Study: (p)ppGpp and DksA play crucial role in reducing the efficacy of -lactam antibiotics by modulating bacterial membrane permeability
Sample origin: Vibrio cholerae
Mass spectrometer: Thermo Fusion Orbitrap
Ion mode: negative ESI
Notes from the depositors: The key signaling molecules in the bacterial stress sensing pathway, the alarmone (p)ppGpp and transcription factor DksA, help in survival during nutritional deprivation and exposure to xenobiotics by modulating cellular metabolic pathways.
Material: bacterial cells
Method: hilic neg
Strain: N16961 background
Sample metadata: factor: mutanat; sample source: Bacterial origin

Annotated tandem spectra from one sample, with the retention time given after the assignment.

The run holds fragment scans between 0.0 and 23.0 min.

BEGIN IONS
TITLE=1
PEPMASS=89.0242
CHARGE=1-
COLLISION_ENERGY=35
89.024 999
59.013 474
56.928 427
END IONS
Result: Ion formula C3H5O3-; adduct and structure open. May be an in-source fragment. RT = 16.2 min.
Fragment ions: 59.013 C2H3O2- (loss of CH2O); 89.024 C3H5O3- (precursor)

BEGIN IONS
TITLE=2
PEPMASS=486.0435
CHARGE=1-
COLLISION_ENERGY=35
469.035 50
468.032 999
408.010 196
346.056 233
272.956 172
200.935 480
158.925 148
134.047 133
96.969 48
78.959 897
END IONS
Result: Ion C12H18N5O12P2-, likely [M-H]- of C12H19N5O12P2; structure open. Class: Purine nucleotides. RT = 6.0 min.
Fragment ions: 78.959 O3P-; 96.969 H2O4P-; 134.047 C5H4N5-; 200.935 C2H3O7P2-; 272.956 C5H7O9P2-; 408.010 C10H12N5O9P2- (loss of C2H6O3); 468.032 C12H16N5O11P2- (loss of H2O)
Possible structures for C12H19N5O12P2 [M-H]- (probability): Nc1ncnc2c1ncn2C1OC(COP(=O)(O)OP(=O)(O)OCC(O)O)C(O)C1O (in silico), p=13%; none of these, p=87%

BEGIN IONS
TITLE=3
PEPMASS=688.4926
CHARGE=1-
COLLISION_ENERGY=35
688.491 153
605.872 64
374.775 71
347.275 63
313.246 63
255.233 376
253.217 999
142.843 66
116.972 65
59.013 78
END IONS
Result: [M-H]- of PE 32:1, C37H72NO8P. RT = 20.1 min.
Fragment ions: 59.013 C2H3O2-; 253.217 C16H29O2-; 255.233 C16H31O2-; 688.491 C37H71NO8P- (precursor)

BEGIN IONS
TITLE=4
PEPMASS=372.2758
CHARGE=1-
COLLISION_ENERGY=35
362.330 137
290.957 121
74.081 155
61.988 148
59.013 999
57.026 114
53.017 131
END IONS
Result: Ion formula C20H38NO5-; adduct and structure open. RT = 1.2 min.
Fragment ions: 59.013 C2H3O2-

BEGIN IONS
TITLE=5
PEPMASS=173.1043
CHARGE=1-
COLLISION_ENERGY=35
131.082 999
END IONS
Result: [M-H]- of C6H14N4O2: Arginine, NC(N)=NCCCC(N)C(=O)O. Class: Carboxylic acids and derivatives. RT = 8.6 min.
Fragment ions: 131.082 C5H11N2O2- (loss of CH2N2)
Possible structures for C6H14N4O2 [M-H]- (probability): Arginine, NC(N)=NCCCC(N)C(=O)O, p=92%; none of these, p=8%

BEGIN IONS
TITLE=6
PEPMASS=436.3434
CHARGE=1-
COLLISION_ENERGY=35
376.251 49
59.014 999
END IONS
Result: Formula C26H47NO4 ([M-H]-), rings plus double bonds: 4. No structure assigned. RT = 1.3 min.
Fragment ions: 59.014 C2H3O2-

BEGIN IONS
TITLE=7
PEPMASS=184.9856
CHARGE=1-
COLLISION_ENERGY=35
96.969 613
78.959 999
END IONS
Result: Ion formula C3H6O7P-; adduct and structure open. RT = 6.4 min.
Fragment ions: 78.959 O3P- (loss of C3H6O4); 96.969 H2O4P- (loss of C3H4O3)

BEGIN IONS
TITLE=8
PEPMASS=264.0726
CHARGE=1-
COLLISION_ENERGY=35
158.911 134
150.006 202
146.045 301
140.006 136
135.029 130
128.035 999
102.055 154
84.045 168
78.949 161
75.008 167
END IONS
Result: Ion C9H14NO8-, likely [M-H]- of C9H15NO8; structure open. Class: Carboxylic acids and derivatives. RT = 6.1 min.
Fragment ions: 75.008 C2H3O3- (loss of C7H11NO5); 84.045 C4H6NO- (loss of C5H8O7); 102.055 C4H8NO2- (loss of C5H6O6); 128.035 C5H6NO3- (loss of C4H8O5); 135.029 C4H7O5- (loss of C5H7NO3); 146.045 C5H8NO4- (loss of C4H6O4)
Possible structures for C9H15NO8 [M-H]- (probability): O=C(O)CCC(NC(=O)C(O)C(O)CO)C(=O)O (in silico), p=14%; none of these, p=86%

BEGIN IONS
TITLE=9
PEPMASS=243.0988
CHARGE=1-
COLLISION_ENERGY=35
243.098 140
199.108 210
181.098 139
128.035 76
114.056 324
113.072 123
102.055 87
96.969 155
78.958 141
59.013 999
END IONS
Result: Ion C10H15N2O5-, likely [M-H]- of C10H16N2O5; structure open. Class: Carboxylic acids and derivatives. RT = 6.3 min.
Fragment ions: 59.013 C2H3O2- (loss of C8H12N2O3); 102.055 C4H8NO2- (loss of C6H7NO3); 113.072 C5H9N2O- (loss of C5H6O4); 114.056 C5H8NO2- (loss of C5H7NO3); 128.035 C5H6NO3- (loss of C5H9NO2); 181.098 C9H13N2O2- (loss of CH2O3); 199.108 C9H15N2O3- (loss of CO2); 243.098 C10H15N2O5- (precursor)
Possible structures for C10H16N2O5 [M-H]- (probability): Prolylglutamic acid, O=C(O)CCC(NC(=O)C1CCCN1)C(=O)O, p=17%; Glu-Pro, NC(CCC(=O)O)C(=O)N1CCCC1C(=O)O, p=4%; none of these, p=79%

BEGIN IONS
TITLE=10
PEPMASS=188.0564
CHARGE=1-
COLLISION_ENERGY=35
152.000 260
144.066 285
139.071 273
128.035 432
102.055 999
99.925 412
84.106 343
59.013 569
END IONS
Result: Ion formula C7H10NO5-; adduct and structure open. RT = 5.9 min.
Fragment ions: 59.013 C2H3O2- (loss of C5H7NO3); 102.055 C4H8NO2- (loss of C3H2O3); 128.035 C5H6NO3- (loss of C2H4O2); 144.066 C6H10NO3- (loss of CO2)

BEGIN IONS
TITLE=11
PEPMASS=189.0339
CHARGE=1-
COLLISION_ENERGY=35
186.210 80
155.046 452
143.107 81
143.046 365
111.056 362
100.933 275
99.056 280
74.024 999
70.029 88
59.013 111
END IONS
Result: Ion formula C6H9N2O3S-; adduct and structure open. Class: Carboxylic acids and derivatives. RT = 2.9 min.
Fragment ions: 59.013 C2H3O2- (loss of C4H6N2OS); 70.029 C3H4NO- (loss of C3H5NO2S); 74.024 C2H4NO2- (loss of C4H5NOS); 99.056 C4H7N2O- (loss of C2H2O2S); 111.056 C5H7N2O- (loss of CH2O2S); 143.046 C5H7N2O3- (loss of CH2S); 155.046 C6H7N2O3- (loss of H2S)

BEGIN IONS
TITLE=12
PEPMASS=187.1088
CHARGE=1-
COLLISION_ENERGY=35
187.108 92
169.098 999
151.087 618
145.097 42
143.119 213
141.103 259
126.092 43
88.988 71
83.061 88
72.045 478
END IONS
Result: Ion formula C8H15N2O3-; adduct and structure open. RT = 6.4 min.
Fragment ions: 72.045 C3H6NO- (loss of C5H9NO2); 83.061 C4H7N2- (loss of C4H8O3); 126.092 C7H12NO- (loss of CH3NO2); 141.103 C7H13N2O- (loss of CH2O2); 143.119 C7H15N2O- (loss of CO2); 145.097 C6H13N2O2- (loss of C2H2O); 151.087 C8H11N2O- (loss of 2 H2O); 169.098 C8H13N2O2- (loss of H2O); 187.108 C8H15N2O3- (precursor)

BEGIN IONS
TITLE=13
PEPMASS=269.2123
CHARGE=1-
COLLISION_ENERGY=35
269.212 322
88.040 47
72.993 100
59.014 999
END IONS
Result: Ion C16H29O3-, likely [M-H]- of C16H30O3; structure open. RT = 1.1 min.
Fragment ions: 59.014 C2H3O2-; 72.993 C2HO3- (loss of C14H28); 269.212 C16H29O3- (precursor)

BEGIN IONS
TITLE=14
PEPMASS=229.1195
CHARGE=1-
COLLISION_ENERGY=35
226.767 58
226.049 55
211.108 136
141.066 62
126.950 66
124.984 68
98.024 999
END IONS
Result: Ion C10H17N2O4-, likely [M-H]- of C10H18N2O4; structure open. RT = 4.5 min.
Fragment ions: 98.024 C4H4NO2- (loss of C6H13NO2); 141.066 C6H9N2O2- (loss of C4H8O2); 211.108 C10H15N2O3- (loss of H2O)
Possible structures for C10H18N2O4 [M-H]- (probability): CC(=O)NCCCCNC(=O)CCC(=O)O (in silico), p=7%; 4-[2-(2-methylpropanoylamino)ethylamino]-4-oxobutanoic acid, CC(C)C(=O)NCCNC(=O)CCC(=O)O, p=6%; 4-[2-(butanoylamino)ethylamino]-4-oxobutanoic acid, CCCC(=O)NCCNC(=O)CCC(=O)O, p=5%; none of these, p=82%

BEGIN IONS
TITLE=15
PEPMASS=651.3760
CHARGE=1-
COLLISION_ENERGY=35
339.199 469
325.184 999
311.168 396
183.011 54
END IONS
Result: Ion formula C36H59O6S2-; adduct and structure open. Class: Benzene and substituted derivatives. This ion alone may not settle the call. RT = 1.0 min.
Fragment ions: 183.011 C8H7O3S-; 311.168 C17H27O3S-; 325.184 C18H29O3S-; 339.199 C19H31O3S-

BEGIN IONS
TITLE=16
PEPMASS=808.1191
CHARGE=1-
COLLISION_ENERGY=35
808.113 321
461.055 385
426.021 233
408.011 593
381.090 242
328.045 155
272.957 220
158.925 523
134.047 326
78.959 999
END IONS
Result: [M-H]- of Acetyl-CoA (C23H38N7O17P3S); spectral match. CC(=O)SCCNC(=O)CCNC(=O)C(O)C(C)(C)COP(=O)(O)OP(=O)(O)OCC1OC(n2cnc3c(N)ncnc32)C(O)C1OP(=O)(O)O. Class: Fatty Acyls. RT = 6.0 min.
Fragment ions: 78.959 O3P- metaphosphate; 134.047 C5H4N5- deprotonated adenine; 808.113 C23H37N7O17P3S- (precursor)

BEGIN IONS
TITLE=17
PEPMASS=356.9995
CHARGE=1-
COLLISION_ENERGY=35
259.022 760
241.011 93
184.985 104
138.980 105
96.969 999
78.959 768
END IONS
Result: Level 3: related to the [M-H]- ion of Fructose 1,6-biphosphate, O=C(C(O)COP(=O)(O)O)C(O)C(O)COP(=O)(O)O, with +H2O (+18.0106 Da). Ion formula C6H15O13P2-. Most simply water added: a hydrated form, or a less dehydrated ion of the same compound, position undetermined. Treat the relationship as a lead only. RT = 6.3 min.
Fragment ions: 78.959 O3P-; 96.969 H2O4P-; 138.980 C2H4O5P-; 259.022 C6H12O9P- (loss of H3PO4)

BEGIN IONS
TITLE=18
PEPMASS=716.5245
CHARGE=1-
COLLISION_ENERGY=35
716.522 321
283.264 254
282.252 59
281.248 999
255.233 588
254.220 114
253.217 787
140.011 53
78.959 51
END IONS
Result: Fragments are those of a phosphatidylethanolamine. Mass fits PE 34:1, C39H76NO8P, as [M-H]-. Only the total of carbons and double bonds is known. RT = 1.7 min.
Fragment ions: 78.959 O3P-; 140.011 C2H7NO4P-; 253.217 C16H29O2-; 255.233 C16H31O2-; 281.248 C18H33O2-; 283.264 C18H35O2-; 716.522 C39H75NO8P- (precursor)
